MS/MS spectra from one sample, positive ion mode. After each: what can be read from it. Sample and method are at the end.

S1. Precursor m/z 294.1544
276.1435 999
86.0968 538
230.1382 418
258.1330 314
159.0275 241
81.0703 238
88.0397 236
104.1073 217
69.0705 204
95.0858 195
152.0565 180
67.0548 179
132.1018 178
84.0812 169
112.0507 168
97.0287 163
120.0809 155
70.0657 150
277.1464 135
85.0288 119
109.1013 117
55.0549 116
C12H24NO7+; most likely C12H23NO7 as [M+H]+. No structure assigned. Elutes at 0.4 min.
Assigned peaks: 276.1435 = C12H22NO6+; 258.1330 = C12H20NO5+; 230.1382 = C11H20NO4+; 152.0565 = C4H10NO5+; 132.1018 = C6H14NO2+; 120.0809 = C8H10N+; 109.1013 = C8H13+; 104.1073 = C5H14NO+; 97.0287 = C5H5O2+; 95.0858 = C7H11+; 88.0397 = C3H6NO2+; 86.0968 = C5H12N+; 85.0288 = C4H5O2+; 84.0812 = C5H10N+; 81.0703 = C6H9+; 70.0657 = C4H8N+; 69.0705 = C5H9+; 67.0548 = C5H7+; 55.0549 = C4H7+
Structure candidates for C12H23NO7 [M+H]+, most likely first: CC(C)CC(N)C(=O)OCC(O)C(O)C(O)C(O)C=O: 6%; CC(C)(C)C(N)C(=O)OCC(=O)C(O)C(O)C(O)CO: 5%; none of these: 89%

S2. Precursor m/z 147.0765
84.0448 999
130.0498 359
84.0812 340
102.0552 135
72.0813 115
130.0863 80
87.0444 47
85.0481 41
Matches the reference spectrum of Glutamine. Formula C5H10N2O3, ion [M+H]+, structure N=C(O)CCC(N)C(=O)O. A positional isomer or stereoisomer could give the same spectrum. (Organic acids and derivatives > Carboxylic acids and derivatives). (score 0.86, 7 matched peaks). Elutes at 0.3 min.
Assigned peaks: 130.0498 = C5H8NO3+; 102.0552 = C4H8NO2+; 84.0448 = C4H6NO+

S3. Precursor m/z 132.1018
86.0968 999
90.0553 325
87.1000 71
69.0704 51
C6H14NO2+; most likely C6H13NO2 as [M+H]+. No structure assigned. Class: Carboxylic acids and derivatives. Elutes at 0.4 min.
Assigned peaks: 90.0553 = C3H8NO2+; 86.0968 = C5H12N+; 69.0704 = C5H9+
Structure candidates for C6H13NO2 [M+H]+, most likely first: Leucine, CC(C)CC(N)C(=O)O: 28%; Isoleucine, CCC(C)C(N)C(=O)O: 6%; none of these: 66%

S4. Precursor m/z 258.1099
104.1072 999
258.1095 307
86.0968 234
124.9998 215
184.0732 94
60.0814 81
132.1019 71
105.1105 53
No confident match or formula. Elutes at 0.4 min.

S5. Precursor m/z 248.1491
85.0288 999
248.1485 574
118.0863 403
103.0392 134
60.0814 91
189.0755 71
Lipid: CAR 4:0;O (C11H21NO5, [M+H]+). Only the carbons, unsaturation and extra oxygens of the chain are known. Elutes at 0.4 min.
Assigned peaks: 248.1485 = C11H22NO5+ (precursor); 189.0755 = C8H13O5+; 118.0863 = C5H12NO2+; 103.0392 = C4H7O3+; 85.0288 = C4H5O2+; 60.0814 = C3H10N+

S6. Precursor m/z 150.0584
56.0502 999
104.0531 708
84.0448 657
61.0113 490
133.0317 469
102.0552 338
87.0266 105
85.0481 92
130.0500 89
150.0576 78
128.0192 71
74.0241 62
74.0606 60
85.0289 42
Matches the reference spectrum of Methionine. Formula C5H11NO2S, ion [M+H]+, structure CSCCC(N)C(=O)O. No standard was run, so an isomer is possible. (Organic acids and derivatives / Carboxylic acids and derivatives). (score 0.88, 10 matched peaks). Elutes at 0.3 min.
Assigned peaks: 150.0576 = C5H12NO2S+ (precursor); 133.0317 = C5H9O2S+; 104.0531 = C4H10NS+; 102.0552 = C4H8NO2+; 87.0266 = C4H7S+; 85.0289 = C4H5O2+; 84.0448 = C4H6NO+; 74.0606 = C3H8NO+; 74.0241 = C2H4NO2+; 61.0113 = C2H5S+; 56.0502 = C3H6N+

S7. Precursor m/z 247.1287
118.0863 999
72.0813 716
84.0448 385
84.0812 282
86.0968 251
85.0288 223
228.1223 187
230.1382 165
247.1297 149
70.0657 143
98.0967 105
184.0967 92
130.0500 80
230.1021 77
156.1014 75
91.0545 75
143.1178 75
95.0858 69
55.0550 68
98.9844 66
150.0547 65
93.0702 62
C10H19N2O5+; most likely C10H18N2O5 as [M+H]+. No structure assigned. Class: Carboxylic acids and derivatives. Elutes at 0.6 min.
Assigned peaks: 247.1297 = C10H19N2O5+ (precursor); 230.1021 = C10H16NO5+; 184.0967 = C9H14NO3+; 156.1014 = C8H14NO2+; 150.0547 = C8H8NO2+; 143.1178 = C7H15N2O+; 130.0500 = C5H8NO3+; 118.0863 = C5H12NO2+; 98.0967 = C6H12N+; 95.0858 = C7H11+; 93.0702 = C7H9+; 91.0545 = C7H7+; 86.0968 = C5H12N+; 85.0288 = C4H5O2+; 84.0812 = C5H10N+; 84.0448 = C4H6NO+; 72.0813 = C4H10N+; 70.0657 = C4H8N+; 55.0550 = C4H7+
Structure candidates for C10H18N2O5 [M+H]+, most likely first: gamma-glutamylvaline, CC(C)C(NC(=O)CCC(N)C(=O)O)C(=O)O: 36%; 2-amino-5-[[(1S)-1-carboxybutyl]amino]-5-oxopentanoic acid, CCCC(NC(=O)CCC(N)C(=O)O)C(=O)O: 15%; H-glu-val-oh, CC(C)C(NC(=O)C(N)CCC(=O)O)C(=O)O: 3%; none of these: 46%

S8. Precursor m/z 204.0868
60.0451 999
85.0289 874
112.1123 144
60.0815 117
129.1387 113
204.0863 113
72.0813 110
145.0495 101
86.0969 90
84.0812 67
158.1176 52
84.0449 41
The ion is C8H14NO5+. Elutes at 0.6 min.
Assigned peaks: 204.0863 = C8H14NO5+ (precursor); 145.0495 = C6H9O4+; 86.0969 = C5H12N+; 85.0289 = C4H5O2+; 84.0812 = C5H10N+; 84.0449 = C4H6NO+; 72.0813 = C4H10N+; 60.0815 = C3H10N+; 60.0451 = C2H6NO+

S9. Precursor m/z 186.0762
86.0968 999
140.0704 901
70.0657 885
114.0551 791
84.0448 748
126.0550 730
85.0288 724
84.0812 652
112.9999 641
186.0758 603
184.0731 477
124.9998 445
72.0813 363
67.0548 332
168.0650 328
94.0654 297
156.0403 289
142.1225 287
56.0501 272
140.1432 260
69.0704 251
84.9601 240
C8H12NO4+ fits the precursor and fragments; [M+H]+ of C8H11NO4. Structure not assigned. Elutes at 0.4 min.
Assigned peaks: 168.0650 = C8H10NO3+; 140.0704 = C7H10NO2+; 126.0550 = C6H8NO2+; 114.0551 = C5H8NO2+; 94.0654 = C6H8N+; 86.0968 = C5H12N+; 85.0288 = C4H5O2+; 84.0812 = C5H10N+; 84.0448 = C4H6NO+; 72.0813 = C4H10N+; 70.0657 = C4H8N+; 69.0704 = C5H9+; 67.0548 = C5H7+; 56.0501 = C3H6N+

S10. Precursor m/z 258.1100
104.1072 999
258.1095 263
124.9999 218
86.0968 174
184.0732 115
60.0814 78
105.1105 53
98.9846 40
Unknown. Elutes at 0.6 min.

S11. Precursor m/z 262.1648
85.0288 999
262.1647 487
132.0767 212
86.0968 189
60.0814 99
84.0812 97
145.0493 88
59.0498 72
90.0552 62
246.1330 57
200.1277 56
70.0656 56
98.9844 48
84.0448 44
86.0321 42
[M+H]+ of CAR 5:0;O, C12H23NO5 (rule-based lipid annotation). Only the carbons, unsaturation and extra oxygens of the chain are known. Elutes at 0.4 min.
Assigned peaks: 262.1647 = C12H24NO5+ (precursor); 246.1330 = C11H20NO5+; 200.1277 = C10H18NO3+; 145.0493 = C6H9O4+; 90.0552 = C3H8NO2+; 86.0968 = C5H12N+; 85.0288 = C4H5O2+; 84.0812 = C5H10N+; 84.0448 = C4H6NO+; 70.0656 = C4H8N+; 60.0814 = C3H10N+; 59.0498 = C3H7O+

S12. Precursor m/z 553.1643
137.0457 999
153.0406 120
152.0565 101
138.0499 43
No confident match or formula. Elutes at 0.5 min.

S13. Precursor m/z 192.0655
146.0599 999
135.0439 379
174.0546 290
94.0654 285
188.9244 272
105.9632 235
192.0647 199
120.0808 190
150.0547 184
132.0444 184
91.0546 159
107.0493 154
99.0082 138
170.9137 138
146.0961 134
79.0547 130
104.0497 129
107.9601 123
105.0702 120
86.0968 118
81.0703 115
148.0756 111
The ion is C10H10NO3+. Elutes at 0.6 min.
Assigned peaks: 192.0647 = C10H10NO3+ (precursor); 174.0546 = C10H8NO2+; 150.0547 = C8H8NO2+; 148.0756 = C9H10NO+; 146.0599 = C9H8NO+; 135.0439 = C8H7O2+; 132.0444 = C8H6NO+; 120.0808 = C8H10N+; 107.0493 = C7H7O+; 105.0702 = C8H9+; 104.0497 = C7H6N+; 99.0082 = C4H3O3+; 94.0654 = C6H8N+; 91.0546 = C7H7+; 79.0547 = C6H7+

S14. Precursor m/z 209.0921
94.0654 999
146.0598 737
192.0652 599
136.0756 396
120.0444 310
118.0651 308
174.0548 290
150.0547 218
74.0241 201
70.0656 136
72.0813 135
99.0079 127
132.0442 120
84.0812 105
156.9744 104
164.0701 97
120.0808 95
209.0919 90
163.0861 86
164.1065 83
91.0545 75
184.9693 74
C10H12N2O3, [M+H]+: Kynurenine or an isomer (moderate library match). c1cccc(C(=O)CC(N)C(=O)O)c1N. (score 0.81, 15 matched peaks). Elutes at 0.5 min.
Assigned peaks: 209.0919 = C10H13N2O3+ (precursor); 192.0652 = C10H10NO3+; 174.0548 = C10H8NO2+; 164.0701 = C9H10NO2+; 163.0861 = C9H11N2O+; 150.0547 = C8H8NO2+; 146.0598 = C9H8NO+; 136.0756 = C8H10NO+; 132.0442 = C8H6NO+; 120.0444 = C7H6NO+; 118.0651 = C8H8N+; 99.0079 = C4H3O3+; 94.0654 = C6H8N+; 91.0545 = C7H7+; 74.0241 = C2H4NO2+

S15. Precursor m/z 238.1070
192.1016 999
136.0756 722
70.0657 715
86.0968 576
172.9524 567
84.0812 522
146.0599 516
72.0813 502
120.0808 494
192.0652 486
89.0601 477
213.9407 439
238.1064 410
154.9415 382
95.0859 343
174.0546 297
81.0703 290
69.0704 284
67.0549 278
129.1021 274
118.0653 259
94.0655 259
C12H16NO4+; most likely C12H15NO4 as [M+H]+. No structure assigned. Class: Carboxylic acids and derivatives. Elutes at 0.6 min.
Assigned peaks: 238.1064 = C12H16NO4+ (precursor); 192.1016 = C11H14NO2+; 192.0652 = C10H10NO3+; 174.0546 = C10H8NO2+; 146.0599 = C9H8NO+; 136.0756 = C8H10NO+; 120.0808 = C8H10N+; 118.0653 = C8H8N+; 95.0859 = C7H11+; 94.0655 = C6H8N+; 89.0601 = C4H9O2+; 86.0968 = C5H12N+; 84.0812 = C5H10N+; 81.0703 = C6H9+; 72.0813 = C4H10N+; 70.0657 = C4H8N+; 69.0704 = C5H9+; 67.0549 = C5H7+
Structure candidates for C12H15NO4 [M+H]+, most likely first: 3-(4-hydroxyphenyl)-2-(propanoylamino)propanoic acid, CCC(=O)NC(Cc1ccc(O)cc1)C(=O)O: 18%; none of these: 82%

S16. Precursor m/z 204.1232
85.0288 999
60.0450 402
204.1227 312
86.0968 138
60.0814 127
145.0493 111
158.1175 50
The ion is C9H18NO4+. Elutes at 0.5 min.
Assigned peaks: 204.1227 = C9H18NO4+ (precursor); 158.1175 = C8H16NO2+; 145.0493 = C6H9O4+; 86.0968 = C5H12N+; 85.0288 = C4H5O2+; 60.0814 = C3H10N+; 60.0450 = C2H6NO+

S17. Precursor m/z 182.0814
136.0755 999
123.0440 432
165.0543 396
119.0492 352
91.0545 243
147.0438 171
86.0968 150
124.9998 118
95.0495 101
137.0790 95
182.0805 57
The ion is C9H12NO3+. Class: Carboxylic acids and derivatives. Elutes at 0.3 min.
Assigned peaks: 182.0805 = C9H12NO3+ (precursor); 165.0543 = C9H9O3+; 147.0438 = C9H7O2+; 136.0755 = C8H10NO+; 123.0440 = C7H7O2+; 119.0492 = C8H7O+; 95.0495 = C6H7O+; 91.0545 = C7H7+

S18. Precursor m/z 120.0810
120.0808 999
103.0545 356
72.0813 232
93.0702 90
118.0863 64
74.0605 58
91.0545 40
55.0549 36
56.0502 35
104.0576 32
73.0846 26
The ion is C8H10N+. Elutes at 0.5 min.
Assigned peaks: 120.0808 = C8H10N+ (precursor); 103.0545 = C8H7+; 93.0702 = C7H9+; 91.0545 = C7H7+; 56.0502 = C3H6N+; 55.0549 = C4H7+

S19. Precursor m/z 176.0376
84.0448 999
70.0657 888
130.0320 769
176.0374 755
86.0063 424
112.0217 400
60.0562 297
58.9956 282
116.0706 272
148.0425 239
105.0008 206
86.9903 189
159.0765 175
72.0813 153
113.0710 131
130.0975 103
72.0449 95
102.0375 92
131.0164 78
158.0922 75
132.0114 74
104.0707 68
The ion is C6H10NO3S+. Class: Carboxylic acids and derivatives. Elutes at 0.4 min.
Assigned peaks: 176.0374 = C6H10NO3S+ (precursor); 148.0425 = C5H10NO2S+; 132.0114 = C4H6NO2S+; 131.0164 = C5H7O2S+; 130.0320 = C5H8NOS+; 116.0706 = C5H10NO2+; 112.0217 = C5H6NS+; 105.0008 = C3H5O2S+; 104.0707 = C4H10NO2+; 102.0375 = C4H8NS+; 86.9903 = C3H3OS+; 86.0063 = C3H4NS+; 84.0448 = C4H6NO+; 72.0813 = C4H10N+; 72.0449 = C3H6NO+; 70.0657 = C4H8N+; 58.9956 = C2H3S+

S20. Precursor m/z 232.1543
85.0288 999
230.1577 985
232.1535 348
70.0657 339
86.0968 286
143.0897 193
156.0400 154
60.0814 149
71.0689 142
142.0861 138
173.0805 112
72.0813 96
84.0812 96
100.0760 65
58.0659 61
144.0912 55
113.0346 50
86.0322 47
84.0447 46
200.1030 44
acylcarnitine; CAR 4:0; C11H21NO4; [M+H]+. Elutes at 0.5 min.
Assigned peaks: 232.1535 = C11H22NO4+ (precursor); 173.0805 = C8H13O4+; 142.0861 = C7H12NO2+; 100.0760 = C5H10NO+; 86.0968 = C5H12N+; 85.0288 = C4H5O2+; 84.0812 = C5H10N+; 84.0447 = C4H6NO+; 72.0813 = C4H10N+; 70.0657 = C4H8N+; 60.0814 = C3H10N+; 58.0659 = C3H8N+

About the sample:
Species: Mus musculus
Mass spectrometer: Q Exactive Plus
Preparation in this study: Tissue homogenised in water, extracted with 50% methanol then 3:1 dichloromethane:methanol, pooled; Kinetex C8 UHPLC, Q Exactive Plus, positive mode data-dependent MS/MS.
Strain: C3H/HeJ
Treatment: infected, carnitine
Method: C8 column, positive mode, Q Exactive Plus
Health: acute Chagas disease
Material: oesophagus
Time: 17 days after infection
Study: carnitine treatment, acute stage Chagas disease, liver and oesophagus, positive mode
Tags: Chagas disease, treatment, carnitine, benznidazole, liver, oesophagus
